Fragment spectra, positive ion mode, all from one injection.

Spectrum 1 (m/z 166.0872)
strong (>30%): 103.055 [C8H7+ loss of CH5NO2] 120.081 [C8H10N+ phenylalanine immonium]
medium (5-30%): 104.058 121.084
weak (<5%): 91.054 [C7H7+ benzyl/tropylium] 93.069 102.047 118.065 119.072
C9H11NO2, seen as [M+H]+; assigned to Phenylalanine, NC(Cc1ccccc1)C(=O)O. Class: Carboxylic acids and derivatives. It comes off at 0.6 min.
Possible structures for C9H11NO2 [M+H]+ (probability): Phenylalanine, NC(Cc1ccccc1)C(=O)O, p=0.92 | none of these, p=0.08

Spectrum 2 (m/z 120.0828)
strong (>30%): 103.055 [C8H7+ loss of NH3]
medium (5-30%): 91.054 [C7H7+ loss of CH3N] 102.046 104.058 118.065 120.081 [C8H10N+ (precursor)]
weak (<5%): 92.060 93.055 105.058 117.057
Ion formula C8H10N+; adduct and structure open. It comes off at 0.6 min.

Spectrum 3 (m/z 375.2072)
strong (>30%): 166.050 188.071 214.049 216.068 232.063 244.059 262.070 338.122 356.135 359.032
Unassigned. It comes off at 1.0 min.

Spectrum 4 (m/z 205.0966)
strong (>30%): 115.054 [C9H7+ loss of C2H6N2O2] 118.065 [C8H8N+ (*c1c[nH]c2ccccc12)] 132.081 [C9H10N+ (*Cc1c[nH]c2ccccc12)] 142.065 [C10H8N+ loss of CH5NO2] 143.072 144.080 [C10H10N+ loss of CH3NO2] 146.060 [C9H8NO+ loss of C2H5NO]
medium (5-30%): 117.058 130.065 [C9H8N+ indolylmethyl (quinolinium)] 170.060 [C11H8NO+ loss of H2O + NH3]
Tryptophan, C11H12N2O2, [M+H]+, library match (level 2). SMILES NC(Cc1c[nH]c2ccccc12)C(=O)O. Belongs to Organoheterocyclic compounds > Indoles and derivatives. It comes off at 1.2 min.

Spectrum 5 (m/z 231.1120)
strong (>30%): 143.072 158.096 [C11H12N+ loss of C2H3NO2] 168.080 [C12H10N+ loss of CH5NO2]
medium (5-30%): 130.065 [C9H8N+] 144.078 154.064 [C11H8N+ loss of C2H7NO2] 156.079 [C11H10N+ loss of C2H5NO2] 157.086 159.098 167.072
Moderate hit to Tetrahydroharman-3-carboxylic acid, CC1NC(C(=O)O)Cc2c1[nH]c1ccccc21; C13H14N2O2 as [M+H]+. The formula is firmer than the structure. Belongs to Harmala alkaloids. It comes off at 2.2 min.

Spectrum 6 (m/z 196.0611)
strong (>30%): 108.045 [C6H6NO+ loss of C3H4O3] 136.039 [C7H6NO2+ loss of C2H4O2]
medium (5-30%): 109.048 110.059 [C6H8NO+ loss of C3H2O3] 137.042 178.050 [C9H8NO3+ loss of H2O]
weak (<5%): 109.028 150.055 [C8H8NO2+ loss of CH2O2] 179.053 196.059 [C9H10NO4+ (precursor)]
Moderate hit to N-Acetyl Mesalazine, c1(NC(C)=O)ccc(O)c(C(=O)O)c1; C9H9NO4 as [M+H]+. The formula is firmer than the structure. (Benzenoids / Benzene and substituted derivatives). It comes off at 2.2 min.

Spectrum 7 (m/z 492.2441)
strong (>30%): 159.112 [C7H15N2O2+] 187.107 [C8H15N2O3+] 188.070 [C11H10NO2+] 205.097 [C11H13N2O2+] 306.143 [C15H20N3O4+]
medium (5-30%): 132.080 [C9H10N+] 245.092 [C13H13N2O3+] 260.139 [C14H18N3O2+] 307.149 437.235 [C21H33N4O6+ loss of C2HNO]
Likely formula C23H33N5O7 ([M+H]+, ion C23H34N5O7+). It comes off at 3.7 min.
Possible structures for C23H33N5O7 [M+H]+ (probability): CC(C)C(NC(=O)C(N)CO)C(=O)NC(C(=O)NC(Cc1c[nH]c2ccccc12)C(=O)O)C(C)O (in silico), p=0.18 | none of these, p=0.82

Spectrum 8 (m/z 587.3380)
strong (>30%): 101.071 [C4H9N2O+] 183.113 [C9H15N2O2+] 197.127 201.123 [C9H17N2O3+] 211.107 [C10H15N2O3+] 214.155 [C10H20N3O2+] 339.165 341.216 357.175
medium (5-30%): 229.118
Likely formula C26H46N6O9 ([M+H]+, ion C26H47N6O9+). Class: Carboxylic acids and derivatives. It comes off at 3.7 min.

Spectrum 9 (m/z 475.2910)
strong (>30%): 229.154 [C11H21N2O3+]
medium (5-30%): 120.080 [C8H10N+] 180.101 [C10H14NO2+] 219.149 [C13H19N2O+] 230.157 244.096 [C14H14NO3+] 290.101 [C15H16NO5+] 307.128 [C15H19N2O5+] 335.108 352.151
Likely formula C25H38N4O5 ([M+H]+, ion C25H39N4O5+). It comes off at 4.6 min.
Possible structures for C25H38N4O5 [M+H]+ (probability): CCC(C)C(NC(=O)C1CCCN1C(=O)C(Cc1ccccc1)NC(=O)C(N)C(C)C)C(=O)O (in silico), p=0.12 | CC(C)CC(NC(=O)C1CCCN1C(=O)C(Cc1ccccc1)NC(=O)C(N)C(C)C)C(=O)O (in silico), p=0.05 | none of these, p=0.83

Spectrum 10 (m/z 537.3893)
strong (>30%): 130.085 [C6H12NO2+] 147.113 [C6H15N2O2+] 337.252 483.357 [C30H47N2O3+ loss of 3 H2O] 501.368 [C30H49N2O4+ loss of 2 H2O] 519.380 [C30H51N2O5+ loss of H2O] 537.388 [C30H53N2O6+ (precursor)]
medium (5-30%): 129.102 [C6H13N2O+] 338.254 484.359
[M+H]+ of C30H52N2O6. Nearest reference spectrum Lys-CA, CC(CCC(=O)NC(CCCCN)C(=O)O)C1CCC2C3C(O)CC4CC(O)CCC4(C)C3CC(O)C12C; the fit is partial, so an isomer is as likely. It comes off at 4.8 min.

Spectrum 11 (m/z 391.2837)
strong (>30%): 199.148 [C15H19+] 337.250 [C24H33O+ loss of 3 H2O] 355.262 [C24H35O2+ loss of 2 H2O]
medium (5-30%): 133.101 [C10H13+] 145.101 [C11H13+] 147.115 [C11H15+] 159.117 [C12H15+] 173.132 [C13H17+] 213.163 [C16H21+] 356.266
Ion formula C24H39O4+; adduct and structure open. Class: Steroids and steroid derivatives. It comes off at 5.1 min.
Possible structures (probability): Apocholic acid, CC(CCC(=O)O)C1CCC2=C3CCC4CC(O)CCC4(C)C3CC(O)C21C as [M+H]+, p=0.10 | CC(CCC(=O)O)C1CCC2C3CC(=O)C4CC(O)CCC4(C)C3CCC12C as [M+H]+, p=0.04 | 3a,4b,12a-Trihydroxy-5b-cholanoic acid, CC(CCC(=O)O)C1CCC2C3CCC4C(O)C(O)CCC4(C)C3CC(O)C12C as [M+H-H2O]+, p=0.04 | CC(CCC(=O)O)C1CCC2C3CCC4(O)CC(O)CCC4(C)C3CC(O)C12C as [M+H-H2O]+, p=0.03 | none of these, p=0.79

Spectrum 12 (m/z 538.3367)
strong (>30%): 148.060 [C5H10NO4+] 180.101 227.143 [C16H19O+] 319.241 337.252 484.304 [C29H42NO5+ loss of 3 H2O]
medium (5-30%): 161.133 [C12H17+] 230.103 [C10H16NO5+] 338.255 485.304
Level 3: C29H47NO8 | [M+H]+ | Glu-CA or isomer | C1(O)CC2CC(O)CCC2(C)C2CC(O)C3(C)C(C(C)CCC(=O)NC(CCC(=O)O)C(=O)O)CCC3C12. It comes off at 5.4 min.

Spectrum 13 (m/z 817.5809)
strong (>30%): 355.264 [C24H35O2+] 373.274 [C24H37O3+]
medium (5-30%): 337.252 [C24H33O+] 338.255 356.266 374.277
weak (<5%): 247.169 [C16H23O2+] 319.241 357.269 391.284
Ion formula C48H81O10+; adduct and structure open. Class: Steroids and steroid derivatives. It comes off at 5.5 min.
Possible structures for C24H40O5 [2M+H]+ (probability): cholic acid, CC(CCC(=O)O)C1CCC2C3C(O)CC4CC(O)CCC4(C)C3CC(O)C12C, p=0.30 | none of these, p=0.70

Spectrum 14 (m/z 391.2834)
strong (>30%): 119.084 [C9H11+] 145.102 [C11H13+] 147.116 [C11H15+] 207.137 [C13H19O2+] 337.252 [C24H33O+ loss of 3 H2O] 355.262 [C24H35O2+ loss of 2 H2O]
medium (5-30%): 133.101 [C10H13+] 159.116 [C12H15+] 213.164 [C16H21+] 356.266
C24H40O5, seen as [M+H-H2O]+. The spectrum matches cholic acid, CC(CCC(=O)O)C1CCC2C3C(O)CC4CC(O)CCC4(C)C3CC(O)C12C (MSI level 2). Class: Lipids and lipid-like molecules > Steroids and steroid derivatives. It comes off at 5.6 min.

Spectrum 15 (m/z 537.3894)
strong (>30%): 147.113 [C6H15N2O2+ (*NC(CCCCN)C(=O)O)] 483.357 [C30H47N2O3+ loss of 3 H2O] 501.368 [C30H49N2O4+ loss of 2 H2O] 519.378 [C30H51N2O5+ loss of H2O] 537.388 [C30H53N2O6+ (precursor)]
medium (5-30%): 129.102 [C6H13N2O+] 319.243 337.251 484.360 502.371
Level 2: Lys-CA | C30H52N2O6 | [M+H]+ | CC(CCC(=O)NC(CCCCN)C(=O)O)C1CCC2C3C(O)CC4CC(O)CCC4(C)C3CC(O)C12C. It comes off at 5.7 min.

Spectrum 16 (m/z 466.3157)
strong (>30%): 157.100 [C12H13+] 209.132 [C16H17+] 213.162 [C16H21+] 227.141 [C16H19O+] 227.179 [C17H23+] 319.239 [C24H31+] 337.251 [C24H33O+] 412.285 [C26H38NO3+ loss of 3 H2O] 413.284
medium (5-30%): 338.255
Level 3: C26H43NO6 | [M+H]+ | glycocholic acid or isomer | CC(CCC(=O)NCC(=O)O)C1CCC2C3C(O)CC4CC(O)CCC4(C)C3CC(O)C12C. (Lipids and lipid-like molecules / Steroids and steroid derivatives). It comes off at 6.4 min.

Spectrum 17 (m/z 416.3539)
strong (>30%): 416.354 [C27H46NO2+ (precursor)]
medium (5-30%): 147.116 [C11H15+] 161.133 [C12H17+] 255.211 [C19H27+] 273.222 [C19H29O+] 398.342 [C27H44NO+ loss of H2O] 399.348
weak (<5%): 173.132 [C13H17+] 256.215 274.226
C27H45NO2, [M+H]+: Tomatidine or an isomer (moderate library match). CC1CCC2(NC1)OC1CC3C4CCC5CC(O)CCC5(C)C4CCC3(C)C1C2C. Class: Lipids and lipid-like molecules > Steroids and steroid derivatives. It comes off at 6.8 min.

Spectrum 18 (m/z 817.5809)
strong (>30%): 355.264 [C24H35O2+] 356.266 373.274 [C24H37O3+] 374.276
medium (5-30%): 245.152 [C16H21O2+] 337.251 [C24H33O+] 357.267
weak (<5%): 319.241 375.277 391.282
Ion formula C48H81O10+; adduct and structure open. Class: Steroids and steroid derivatives. It comes off at 7.1 min.

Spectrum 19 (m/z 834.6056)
strong (>30%): 355.262 [C24H35O2+] 373.272 [C24H37O3+]
medium (5-30%): 133.086 177.111 356.265 374.275 391.282 [C24H39O4+] 426.319 [C24H44NO5+] 427.322 431.275
Ion formula C48H84NO10+; adduct and structure open. This ion alone may not settle the call. It comes off at 7.1 min.

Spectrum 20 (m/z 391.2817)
strong (>30%): 213.162 [C16H21+] 355.261 [C24H35O2+ loss of 2 H2O] 356.264
medium (5-30%): 105.069 [C8H9+] 119.086 [C9H11+] 133.101 [C10H13+] 145.100 [C11H13+] 147.116 [C11H15+] 149.131 [C11H17+] 159.116 [C12H15+]
cholic acid, C24H40O5, [M+H-H2O]+, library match (level 2). SMILES CC(CCC(=O)O)C1CCC2C3C(O)CC4CC(O)CCC4(C)C3CC(O)C12C The spectrum does not separate it from Cygnocholic acid (CC(CCC(=O)O)C1CC(O)C2C3C(O)CC4CC(O)CCC4(C)C3CCC12C). Belongs to Steroids and steroid derivatives. It comes off at 7.1 min.

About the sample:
Listed for the study as a whole: Homo sapiens, Rattus norvegicus
Instrument: maXis
Preparation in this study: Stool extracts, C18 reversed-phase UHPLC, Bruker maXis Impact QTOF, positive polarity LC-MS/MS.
Material: stool
Method: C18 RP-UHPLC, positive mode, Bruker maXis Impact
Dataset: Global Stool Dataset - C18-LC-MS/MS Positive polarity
